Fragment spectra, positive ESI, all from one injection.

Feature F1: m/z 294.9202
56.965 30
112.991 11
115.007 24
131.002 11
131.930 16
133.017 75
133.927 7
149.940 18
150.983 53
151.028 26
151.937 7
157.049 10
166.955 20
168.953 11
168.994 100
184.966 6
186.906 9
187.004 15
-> No annotation. Eluted at 121 s.

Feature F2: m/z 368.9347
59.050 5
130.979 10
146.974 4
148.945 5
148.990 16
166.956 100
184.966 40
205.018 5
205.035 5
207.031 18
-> Not annotated. Eluted at 126 s.

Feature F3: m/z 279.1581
57.071 16 C4H9+
115.958 13
117.955 6
133.968 6
149.023 100 C8H5O3+
150.026 4
151.937 4
-> Likely formula C16H22O4 ([M+H]+, ion C16H23O4+). Likely class: Benzene and substituted derivatives. (p = 0.90). Eluted at 127 s.
Possible structures for C16H22O4 [M+H]+ (probability): Dibutyl phthalate, CCCCOC(=O)c1ccccc1C(=O)OCCCC, p=24%; Diisobutyl phthalate, CC(C)COC(=O)c1ccccc1C(=O)OCC(C)C, p=11%; 2-Methyl butyl propyl phthalate, CCCOC(=O)c1ccccc1C(=O)OCC(C)CC, p=4%; Octyl hydrogen phthalate, CCCCCCCCOC(=O)c1ccccc1C(=O)O, p=3%; something else, p=58%

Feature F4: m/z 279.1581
57.071 14 C4H9+
115.958 14
117.955 6
133.968 8
149.023 100 C8H5O3+
150.027 5
151.937 5
-> Likely formula C16H22O4 ([M+H]+, ion C16H23O4+). Likely class: Benzene and substituted derivatives. (p = 0.91). Eluted at 127 s.
Possible structures for C16H22O4 [M+H]+ (probability): Dibutyl phthalate, CCCCOC(=O)c1ccccc1C(=O)OCCCC, p=9%; Diisobutyl phthalate, CC(C)COC(=O)c1ccccc1C(=O)OCC(C)C, p=8%; something else, p=83%

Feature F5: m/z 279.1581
57.071 14 C4H9+
115.958 14
117.955 7
133.968 8
149.023 100 C8H5O3+
150.026 5
151.938 5
-> Likely formula C16H22O4 ([M+H]+, ion C16H23O4+). Likely class: Benzene and substituted derivatives. (p = 0.92). Eluted at 128 s.
Possible structures for C16H22O4 [M+H]+ (probability): Diisobutyl phthalate, CC(C)COC(=O)c1ccccc1C(=O)OCC(C)C, p=9%; Dibutyl phthalate, CCCCOC(=O)c1ccccc1C(=O)OCCCC, p=8%; something else, p=83%

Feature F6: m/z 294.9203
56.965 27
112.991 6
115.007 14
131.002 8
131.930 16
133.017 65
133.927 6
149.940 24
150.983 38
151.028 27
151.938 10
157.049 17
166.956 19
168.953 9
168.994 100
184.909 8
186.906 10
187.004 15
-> Not annotated. Eluted at 129 s.

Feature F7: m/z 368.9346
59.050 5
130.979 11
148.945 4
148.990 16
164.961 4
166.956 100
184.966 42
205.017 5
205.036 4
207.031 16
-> Unassigned. Eluted at 129 s.

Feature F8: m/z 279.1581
56.966 4
57.071 15 C4H9+
115.958 18
117.955 9
133.017 6
133.927 6
133.968 11
135.965 6
149.023 100 C8H5O3+
149.940 4
150.027 5
151.938 9
168.994 7
-> Likely formula C16H22O4 ([M+H]+, ion C16H23O4+). Likely class: Benzene and substituted derivatives. (p = 0.90). Eluted at 129 s.
Possible structures for C16H22O4 [M+H]+ (probability): Dibutyl phthalate, CCCCOC(=O)c1ccccc1C(=O)OCCCC, p=8%; Diisobutyl phthalate, CC(C)COC(=O)c1ccccc1C(=O)OCC(C)C, p=7%; Octyl hydrogen phthalate, CCCCCCCCOC(=O)c1ccccc1C(=O)O, p=3%; something else, p=82%

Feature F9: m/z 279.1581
57.071 17 C4H9+
115.958 20
117.955 9
131.930 6
133.017 5
133.927 10
133.968 13
135.965 7
149.023 100 C8H5O3+
149.940 7
150.027 5
151.938 13
168.994 4
-> Likely formula C16H22O4 ([M+H]+, ion C16H23O4+). Likely class: Benzene and substituted derivatives. (p = 0.90). Eluted at 130 s.
Possible structures for C16H22O4 [M+H]+ (probability): Dibutyl phthalate, CCCCOC(=O)c1ccccc1C(=O)OCCCC, p=6%; Diisobutyl phthalate, CC(C)COC(=O)c1ccccc1C(=O)OCC(C)C, p=5%; Octyl hydrogen phthalate, CCCCCCCCOC(=O)c1ccccc1C(=O)O, p=3%; something else, p=86%

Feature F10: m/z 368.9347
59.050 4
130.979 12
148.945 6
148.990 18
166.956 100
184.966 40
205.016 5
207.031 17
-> No confident match or formula. Eluted at 131 s.

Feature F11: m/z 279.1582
57.071 16 C4H9+
115.958 13
117.955 6
133.927 5
133.968 8
149.023 100 C8H5O3+
150.027 6
151.938 6
-> Likely formula C16H22O4 ([M+H]+, ion C16H23O4+). Likely class: Benzene and substituted derivatives. (p = 0.94). Eluted at 131 s.
Possible structures for C16H22O4 [M+H]+ (probability): Dibutyl phthalate, CCCCOC(=O)c1ccccc1C(=O)OCCCC, p=17%; Diisobutyl phthalate, CC(C)COC(=O)c1ccccc1C(=O)OCC(C)C, p=13%; 2-Methyl butyl propyl phthalate, CCCOC(=O)c1ccccc1C(=O)OCC(C)CC, p=4%; Octyl hydrogen phthalate, CCCCCCCCOC(=O)c1ccccc1C(=O)O, p=3%; something else, p=63%

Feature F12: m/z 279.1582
57.071 16 C4H9+
115.958 11
117.955 5
133.968 7
149.023 100 C8H5O3+
150.027 5
151.938 5
-> Likely formula C16H22O4 ([M+H]+, ion C16H23O4+). Likely class: Benzene and substituted derivatives. (p = 0.92). Eluted at 132 s.
Possible structures for C16H22O4 [M+H]+ (probability): Dibutyl phthalate, CCCCOC(=O)c1ccccc1C(=O)OCCCC, p=20%; Diisobutyl phthalate, CC(C)COC(=O)c1ccccc1C(=O)OCC(C)C, p=10%; 2-Methyl butyl propyl phthalate, CCCOC(=O)c1ccccc1C(=O)OCC(C)CC, p=4%; Octyl hydrogen phthalate, CCCCCCCCOC(=O)c1ccccc1C(=O)O, p=4%; something else, p=62%

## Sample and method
Source given for the study: environmental samples
Run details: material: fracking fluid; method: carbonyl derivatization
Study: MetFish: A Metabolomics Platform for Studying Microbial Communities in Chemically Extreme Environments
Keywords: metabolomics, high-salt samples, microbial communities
